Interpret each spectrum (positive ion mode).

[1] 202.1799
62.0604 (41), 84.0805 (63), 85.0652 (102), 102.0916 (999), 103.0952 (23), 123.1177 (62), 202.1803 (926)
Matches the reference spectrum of 4-Hydroxy-1-(2-hydroxyethyl)-2,2,6,6-tetramethylpiperidine. Formula C11H23NO2, ion [M+H]+, structure CC1(C)CC(O)CC(C)(C)N1CCO. Stereochemistry is not determined. Eluted at 0.5 min.
Peak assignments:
- m/z 84.0805 C5H10N+ tetrahydropyridinium (piperidine type)
- m/z 85.0652 C5H9O+ (C6H15NO lost)
- m/z 102.0916 C5H12NO+ (C6H12O lost)
- m/z 123.1177 C9H15+ (C2H9NO2 lost)
- m/z 202.1803 C11H24NO2+ (precursor)

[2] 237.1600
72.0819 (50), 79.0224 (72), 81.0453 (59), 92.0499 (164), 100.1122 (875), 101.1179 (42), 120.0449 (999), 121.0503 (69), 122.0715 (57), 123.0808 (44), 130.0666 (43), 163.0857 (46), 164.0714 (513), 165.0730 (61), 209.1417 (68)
Putatively Procaine (C13H20N2O2, [M+H]+): c1(C(=O)OCCN(CC)CC)ccc(N)cc1. (Benzenoids / Benzene and substituted derivatives). Eluted at 0.6 min.
Peak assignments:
- m/z 72.0819 C4H10N+ from *N(CC)CC
- m/z 92.0499 C6H6N+ (C7H15NO2 lost)
- m/z 100.1122 C6H14N+ (C7H7NO2 lost)
- m/z 120.0449 C7H6NO+ from *C(=O)c1ccc(N)cc1
- m/z 164.0714 C9H10NO2+ from *CCOC(=O)c1ccc(N)cc1

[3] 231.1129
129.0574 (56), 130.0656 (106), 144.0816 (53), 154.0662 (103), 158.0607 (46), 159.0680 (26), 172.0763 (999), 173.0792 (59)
C13H15N2O2+; most likely C13H14N2O2 as [M+H]+. No structure assigned. Eluted at 1.0 min.
Peak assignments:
- m/z 130.0656 C9H8N+ (C4H7NO2 lost)
- m/z 144.0816 C10H10N+ (C3H5NO2 lost)
- m/z 154.0662 C11H8N+ (C2H7NO2 lost)
- m/z 158.0607 C10H8NO+ (C3H7NO lost)
- m/z 172.0763 C11H10NO+ (C2H5NO lost)

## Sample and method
Sample origin: Streptomyces sp. BRA-346
Mass spectrometer: ESI-qQTOF Impact II
Study design: Streptomyces sp. BRA-346 was cultured in A1 medium with or without chemical elicitors to induce epoxyketone peptide production. Crude ethyl acetate extracts and 50% methanol C8 fractions were compared by UPLC-MS/MS and molecular networking.
Dose: 100 ug/ml
Treatment: ampicillin
Medium: A1 medium
Dataset: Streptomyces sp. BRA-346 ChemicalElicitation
Keywords: Marine Bacteria, Chemical Elicitation, Epoxyketone peptides, Proteasome inhibitors, Metabolomics, NP3_MS_Workflow
